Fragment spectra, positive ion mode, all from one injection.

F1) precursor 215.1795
55.0547 9 C4H7+ loss of C12H16
65.8941 6
67.0545 12 C5H7+ loss of C11H16
79.0544 6
81.0699 50 C6H9+ loss of C10H14
83.0857 10 C6H11+ loss of C10H12
84.9076 6
91.0543 12 C7H7+ loss of C9H16
93.0697 34 C7H9+ loss of C9H14
95.0854 112 C7H11+ loss of C9H12
105.0700 90 C8H9+ loss of C8H14
107.0855 98 C8H11+ loss of C8H12
109.1011 57 C8H13+ loss of C8H10
117.0699 10 C9H9+ loss of C7H14
119.0854 105 C9H11+ loss of C7H12
121.1012 91 C9H13+ loss of C7H10
123.1167 10 C9H15+ loss of C7H8
126.8840 6
131.0854 39 C10H11+ loss of C6H12
133.1011 150 C10H13+ loss of C6H10
133.9268 30
135.1169 11 C10H15+ loss of C6H8
145.1012 113 C11H13+ loss of C5H10
147.1168 35 C11H15+ loss of C5H8
150.9655 8
151.9373 45
153.0946 7
157.0264 11
159.1168 157 C12H15+ loss of C4H8
160.1212 10
173.1320 80 C13H17+ loss of C3H6
174.9545 6
187.1477 29 C14H19+ loss of C2H4
215.1794 999 C16H23+ (precursor)
Result: The ion is C16H23+. RT 5.7 min.

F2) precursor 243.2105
67.0544 34 C5H7+ loss of C13H20
69.0700 12 C5H9+ loss of C13H18
79.0544 16 C6H7+ loss of C12H20
81.0699 166 C6H9+ loss of C12H18
91.0541 34 C7H7+ loss of C11H20
93.0698 68 C7H9+ loss of C11H18
95.0854 147 C7H11+ loss of C11H16
105.0698 69 C8H9+ loss of C10H18
107.0854 97 C8H11+ loss of C10H16
109.1010 76 C8H13+ loss of C10H14
119.0854 48 C9H11+ loss of C9H16
121.1010 79 C9H13+ loss of C9H14
123.1167 14 C9H15+ loss of C9H12
131.0856 18 C10H11+ loss of C8H16
133.1011 113 C10H13+ loss of C8H14
135.1167 111 C10H15+ loss of C8H12
145.1010 57 C11H13+ loss of C7H14
147.1166 179 C11H15+ loss of C7H12
149.1325 126 C11H17+ loss of C7H10
150.1349 11
159.1165 44 C12H15+ loss of C6H12
160.1195 8
161.1324 99 C12H17+ loss of C6H10
163.1476 10 C12H19+ loss of C6H8
173.1322 85 C13H17+ loss of C5H10
175.1483 16 C13H19+ loss of C5H8
183.1168 15
185.1314 8
187.1483 140 C14H19+ loss of C4H8
188.1517 10
199.1474 16 C15H19+ loss of C3H8
201.1636 57 C15H21+ loss of C3H6
210.1397 15
215.1788 34 C16H23+ loss of C2H4
225.1641 50
243.2104 999 C18H27+ (precursor)
Result: The ion is C18H27+. RT 5.7 min.

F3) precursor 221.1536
55.0546 18
69.0700 63 C5H9+ loss of C9H12O2
79.0542 51 C6H7+ loss of C8H14O2
81.0701 125 C6H9+ loss of C8H12O2
85.0648 26
93.0698 133 C7H9+ loss of C7H12O2
95.0855 90 C7H11+ loss of C7H10O2
99.0441 16
105.0699 178 C8H9+ loss of C6H12O2
107.0855 290 C8H11+ loss of C6H10O2
109.0645 52 C7H9O+ loss of C7H12O
113.9633 57
119.0858 196 C9H11+ loss of C5H10O2
121.1009 72 C9H13+ loss of C5H8O2
127.0751 44 C7H11O2+ loss of C7H10
133.1012 102 C10H13+ loss of C4H8O2
135.0802 17
138.9589 114
143.0851 59 C11H11+ loss of C3H10O2
145.1012 44 C11H13+ loss of C3H8O2
147.0798 69 C10H11O+ loss of C4H10O
147.1167 38
156.9697 296
157.1011 19
159.1171 191 C12H15+ loss of C2H6O2
161.0961 84 C11H13O+ loss of C3H8O
161.1325 999 C12H17+ loss of C2H4O2
162.1363 24
165.0912 96 C10H13O2+ loss of C4H8
174.9801 16
175.1114 48 C12H15O+ loss of C2H6O
175.1481 207 C13H19+ loss of CH2O2
185.1326 170 C14H17+ loss of 2 H2O
203.1430 350 C14H19O+ loss of H2O
204.1464 18
221.1531 680 C14H21O2+ (precursor)
Result: The ion is C14H21O2+. RT 5.7 min.

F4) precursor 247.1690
81.0705 90 C6H9+ loss of C10H14O2
93.0698 68 C7H9+ loss of C9H14O2
95.0856 149 C7H11+ loss of C9H12O2
107.0853 99 C8H11+ loss of C8H12O2
109.1013 105 C8H13+ loss of C8H10O2
119.0855 169 C9H11+ loss of C7H12O2
121.1011 94 C9H13+ loss of C7H10O2
131.0855 89 C10H11+ loss of C6H12O2
133.1012 78 C10H13+ loss of C6H10O2
145.1015 337 C11H13+ loss of C5H10O2
159.1170 414 C12H15+ loss of C4H8O2
163.1118 83 C11H15O+ loss of C5H8O
169.9568 68
173.1314 134
187.1472 93 C14H19+ loss of C2H4O2
201.1636 999 C15H21+ loss of CH2O2
202.1675 88
236.1826 68
247.1683 931 C16H23O2+ (precursor)
Result: The ion is C16H23O2+. RT 5.8 min.

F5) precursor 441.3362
54.9570 45
59.9995 46
81.0701 237 C6H9+
95.0856 292 C7H11+
107.0854 115 C8H11+
109.1013 130 C8H13+
116.8568 64
119.0856 336 C9H11+
121.1013 271 C9H13+
123.1169 83 C9H15+
133.1013 109 C10H13+
145.1011 108 C11H13+
147.1167 119 C11H15+
149.1324 124 C11H17+
161.1324 203 C12H17+
173.1331 249 C13H17+
175.1483 241 C13H19+
177.1635 326 C13H21+
187.1480 716 C14H19+
189.1641 103 C14H21+
201.1637 270 C15H21+
203.1792 294 C15H23+
233.1537 999 C15H21O2+
247.1682 111 C16H23O2+ loss of C13H22O
300.2610 134
319.0782 56
383.1528 55
423.3262 113 C29H43O2+ loss of H2O
441.3373 237 C29H45O3+ (precursor)
Result: The ion is C29H45O3+. RT 5.8 min.

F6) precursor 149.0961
79.0544 37 C6H7+ loss of C4H6O
91.0541 24 C7H7+ loss of C3H6O
93.0699 143 C7H9+ loss of C3H4O
105.0334 14 C7H5O+ loss of C3H8
105.0699 62 C8H9+ loss of C2H4O
119.0855 12 C9H11+ loss of CH2O
121.0283 16
121.1012 173 C9H13+ loss of CO
122.1046 11
123.0806 10 C8H11O+ loss of C2H2
149.0961 999 C10H13O+ (precursor)
Result: The ion is C10H13O+. RT 5.8 min.

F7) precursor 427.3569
81.0701 268 C6H9+
93.0702 91 C7H9+
95.0855 698 C7H11+
105.0699 267 C8H9+
107.0856 244 C8H11+
109.1012 394 C8H13+
119.0856 980 C9H11+
121.1012 315 C9H13+
123.1174 100 C9H15+
125.0962 58 C8H13O+
133.1013 93 C10H13+
135.1166 313 C10H15+
145.1013 123 C11H13+
147.1170 131 C11H15+
149.1324 265 C11H17+
159.1166 293 C12H15+
161.1324 642 C12H17+
163.1487 99 C12H19+
173.1315 83
175.1485 217 C13H19+
177.1628 66 C13H21+
187.1479 95 C14H19+
189.1636 370 C14H21+
191.1791 124 C14H23+
193.1591 73 C13H21O+
199.1486 69 C15H19+
201.1637 729 C15H21+
202.1675 59
215.1793 97 C16H23+
219.1743 999 C15H23O+
220.1783 100
233.1899 229 C16H25O+ loss of C13H22O
283.2427 67 C21H31+ loss of C8H16O2
362.7816 71
409.3464 133 C29H45O+ loss of H2O
427.3575 307 C29H47O2+ (precursor)
Result: The ion is C29H47O2+. Class: Prenol lipids. RT 5.9 min.

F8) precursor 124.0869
64.9275 7
79.0181 15
81.0145 6
81.0698 12
83.0605 57 C4H7N2+ loss of C2H3N
84.0445 17
84.0556 13 C3H6N3+ loss of C3H4
90.0197 5
100.0242 7
107.0602 36 C6H7N2+ loss of NH3
124.0869 999 C6H10N3+ (precursor)
Result: The ion is C6H10N3+. Class: Diazines. RT 5.9 min.

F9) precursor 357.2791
57.0387 57
73.9200 58
81.0702 131 C6H9+
94.9124 54
95.0855 267 C7H11+
107.0855 97 C8H11+
109.1013 99 C8H13+
121.1006 92 C9H13+
133.1013 112 C10H13+
135.1169 297 C10H15+
149.1325 130 C11H17+
161.1324 124 C12H17+ loss of C12H20O2
239.2418 58
261.1846 106 C17H25O2+ loss of C7H12
275.1969 61
308.1915 76
335.1523 141
344.2275 71
357.2772 999 C24H37O2+ (precursor)
Result: The ion is C24H37O2+. RT 5.9 min.

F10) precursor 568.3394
51.9354 26
60.0813 43 C3H10N+
86.0968 199 C5H12N+
91.9136 29
104.1069 807 C5H14NO+
125.0003 49 C2H6O4P+
184.0732 999 C5H15NO4P+
396.0585 31
491.9876 31
Result: [M+H]+ of LPC 22:6, C30H50NO7P (rule-based lipid annotation). RT 6.1 min.

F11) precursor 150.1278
67.0541 15 C5H7+ loss of C5H9N
69.0452 18
93.0696 21 C7H9+ loss of C3H7N
98.0326 14
105.0699 86 C8H9+ loss of C2H7N
107.0858 20 C8H11+ loss of C2H5N
109.0758 34
110.0836 19
121.0881 24 C8H11N+•
123.0910 24
133.0653 28
133.0753 23
150.1277 999 C10H16N+ (precursor)
Result: The ion is C10H16N+. RT 6.1 min.

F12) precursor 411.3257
81.0700 59 C6H9+
95.0855 107 C7H11+
107.0855 250 C8H11+
109.1012 301 C8H13+
119.0854 106 C9H11+
121.1010 77 C9H13+
128.8841 49
133.1011 108 C10H13+
135.1163 184 C10H15+
145.1005 68 C11H13+
149.0962 999 C10H13O+
175.1481 216 C13H19+
177.1638 77 C13H21+
187.1489 75 C14H19+
189.1629 79 C14H21+
193.1587 201 C13H21O+
217.1578 93 C15H21O+ loss of C13H22O
243.0605 52
255.0701 64
327.2698 66 C23H35O+ loss of C5H8O
342.0342 51
377.9409 54
392.7685 52
393.3167 63 C28H41O+ loss of H2O
411.3277 86 C28H43O2+ (precursor)
Result: The ion is C28H43O2+. RT 6.1 min.

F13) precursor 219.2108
55.0547 51 C4H7+ loss of C12H20
56.0659 24
57.0702 28 C4H9+ loss of C12H18
67.0546 126 C5H7+ loss of C11H20
69.0701 110 C5H9+ loss of C11H18
79.0544 168 C6H7+ loss of C10H20
81.0700 261 C6H9+ loss of C10H18
83.0856 40 C6H11+ loss of C10H16
93.0697 335 C7H9+ loss of C9H18
95.0854 311 C7H11+ loss of C9H16
97.1012 36 C7H13+ loss of C9H14
101.0193 22
107.0856 361 C8H11+ loss of C8H16
109.1012 185 C8H13+ loss of C8H14
121.1012 466 C9H13+ loss of C7H14
123.1169 94 C9H15+ loss of C7H12
135.1169 626 C10H15+ loss of C6H12
136.9627 24
137.1324 92 C10H17+ loss of C6H10
149.1326 407 C11H17+ loss of C5H10
151.1484 29 C11H19+ loss of C5H8
154.9741 90
163.1480 271 C12H19+ loss of C4H8
177.1633 100 C13H21+ loss of C3H6
201.1636 30
219.2108 999 C16H27+ (precursor)
Result: The ion is C16H27+. RT 6.2 min.

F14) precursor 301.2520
69.0704 31 C5H9+
81.0699 210 C6H9+
83.0859 93 C6H11+
85.0649 63
93.0701 144 C7H9+
95.0857 207 C7H11+
105.0700 104 C8H9+ loss of C13H24O
107.0853 201 C8H11+ loss of C13H22O
109.1013 139 C8H13+ loss of C13H20O
119.0856 162 C9H11+ loss of C12H22O
121.1013 113 C9H13+ loss of C12H20O
123.1169 34 C9H15+ loss of C12H18O
131.0858 35 C10H11+ loss of C11H22O
133.1012 181 C10H13+ loss of C11H20O
135.1169 368 C10H15+ loss of C11H18O
145.1011 149 C11H13+ loss of C10H20O
147.1166 283 C11H15+ loss of C10H18O
149.1324 174 C11H17+ loss of C10H16O
159.1169 137 C12H15+ loss of C9H18O
161.1327 260 C12H17+ loss of C9H16O
173.1326 278 C13H17+ loss of C8H16O
175.1483 156 C13H19+ loss of C8H14O
187.1483 199 C14H19+ loss of C7H14O
189.1639 457 C14H21+ loss of C7H12O
191.1428 49 C13H19O+ loss of C8H14
201.1639 179 C15H21+ loss of C6H12O
205.1594 44 C14H21O+ loss of C7H12
213.1641 46 C16H21+ loss of C5H12O
215.1804 35 C16H23+ loss of C5H10O
227.1797 156 C17H23+ loss of C4H10O
241.1931 35
243.2113 57 C18H27+ loss of C3H6O
254.8890 38
283.2418 864 C21H31+ loss of H2O
284.2440 63
301.2519 999 C21H33O+ (precursor)
Result: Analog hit: Androsterone | CC12CCC3C(CCC4CC(O)CCC43C)C1CCC2=O | [M+H-H2O]+ | delta +28.0313 | +C2H4. That gives C21H33O+. The link is tentative. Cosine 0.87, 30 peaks. RT 6.2 min.

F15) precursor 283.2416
66.0707 10
69.0702 16 C5H9+
81.0700 58 C6H9+
83.0855 16 C6H11+
86.9801 13
93.0698 51 C7H9+ loss of C14H22
95.0853 95 C7H11+ loss of C14H20
97.1017 13 C7H13+ loss of C14H18
105.0697 19 C8H9+ loss of C13H22
107.0853 19 C8H11+ loss of C13H20
109.1010 56 C8H13+ loss of C13H18
119.0851 63 C9H11+ loss of C12H20
121.1010 69 C9H13+ loss of C12H18
123.1166 17 C9H15+ loss of C12H16
131.0854 15 C10H11+ loss of C11H20
133.1008 27 C10H13+ loss of C11H18
135.1165 77 C10H15+ loss of C11H16
145.1011 55 C11H13+ loss of C10H18
147.1166 27 C11H15+ loss of C10H16
149.1320 26 C11H17+ loss of C10H14
159.1165 55 C12H15+ loss of C9H16
161.1326 28 C12H17+ loss of C9H14
173.1322 108 C13H17+ loss of C8H14
175.1483 87 C13H19+ loss of C8H12
187.1481 90 C14H19+ loss of C7H12
189.1630 53 C14H21+ loss of C7H10
201.1634 117 C15H21+ loss of C6H10
213.1637 62 C16H21+ loss of C5H10
215.1783 22
227.1790 95 C17H23+ loss of C4H8
241.1938 17
260.2071 18
283.2416 999 C21H31+ (precursor)
Result: The ion is C21H31+. RT 6.2 min.
Possible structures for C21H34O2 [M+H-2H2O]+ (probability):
  C=CC1CCC2C3C(O)CC4CC(O)CCC4(C)C3CCC12C 16%
  C=CC1CCC2C3CCC4CC(O)CCC4(C)C3CC(O)C12C 9%
  not listed 75%

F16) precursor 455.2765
50.9366 17
53.0377 17
57.0703 48 C4H9+
60.9651 23
66.9173 18
69.0702 36
71.0860 42 C5H11+
83.0858 47 C6H11+
95.0853 21
97.1011 46 C7H13+
98.9842 403 H4O4P+
109.1012 25
111.1169 34
155.0103 999 C3H8O5P+
173.0209 128 C3H10O6P+
229.0470 123 C6H14O7P+
237.2326 23
313.2726 51 C19H37O3+ loss of C2H7O5P
314.2776 97
315.9758 22
Result: Likely formula C21H43O8P ([M+H]+, ion C21H44O8P+). Class: Glycerophospholipids. RT 6.2 min.

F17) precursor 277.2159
67.0546 225 C5H7+
79.0545 283 C6H7+ loss of C12H22O2
81.0700 281 C6H9+ loss of C12H20O2
83.0856 69 C6H11+ loss of C12H18O2
93.0701 437 C7H9+ loss of C11H20O2
95.0855 93 C7H11+ loss of C11H18O2
105.0702 47 C8H9+ loss of C10H20O2
107.0856 188 C8H11+ loss of C10H18O2
109.1009 46 C8H13+ loss of C10H16O2
121.1012 927 C9H13+ loss of C9H16O2
133.1008 48 C10H13+ loss of C8H16O2
135.1169 666 C10H15+ loss of C8H14O2
147.1171 66 C11H15+ loss of C7H14O2
149.1325 80 C11H17+ loss of C7H12O2
159.1167 52 C12H15+ loss of C6H14O2
163.1112 45 C11H15O+ loss of C7H14O
236.8779 38
259.2052 73 C18H27O+ loss of H2O
277.2160 999 C18H29O2+ (precursor)
Result: The ion is C18H29O2+. Class: Fatty Acyls. RT 6.2 min.

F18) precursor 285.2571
81.0700 238 C6H9+
95.0854 130 C7H11+ loss of C14H22
107.0850 72 C8H11+ loss of C13H22
109.1011 96 C8H13+ loss of C13H20
119.1556 52
121.1010 126 C9H13+ loss of C12H20
123.1167 82 C9H15+ loss of C12H18
135.1167 283 C10H15+ loss of C11H18
147.1167 65 C11H15+ loss of C10H18
149.1323 121 C11H17+ loss of C10H16
161.1327 128 C12H17+ loss of C9H16
163.1478 111 C12H19+ loss of C9H14
175.1483 202 C13H19+ loss of C8H14
189.1638 111 C14H21+ loss of C7H12
190.1675 60
203.1792 216 C15H23+ loss of C6H10
209.9950 69
260.1392 52
274.1877 70
285.2577 999 C21H33+ (precursor)
Result: The ion is C21H33+. Class: Steroids and steroid derivatives. RT 6.3 min.
Possible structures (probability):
  pregnanediol, CC(O)C1CCC2C3CCC4CC(O)CCC4(C)C3CCC12C as [M+H-2H2O]+ 46%
  5alpha-pregnene-3beta-ol, C=CC1CCC2C3CCC4CC(O)CCC4(C)C3CCC12C as [M+H-H2O]+ 4%
  not listed 50%

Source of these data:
Source: Rattus
Instrument: Q Exactive
Preparation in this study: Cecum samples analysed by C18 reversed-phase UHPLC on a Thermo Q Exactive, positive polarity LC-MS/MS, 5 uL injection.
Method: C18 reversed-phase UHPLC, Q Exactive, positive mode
Material: cecum
Project: SEED - Rat Cecum
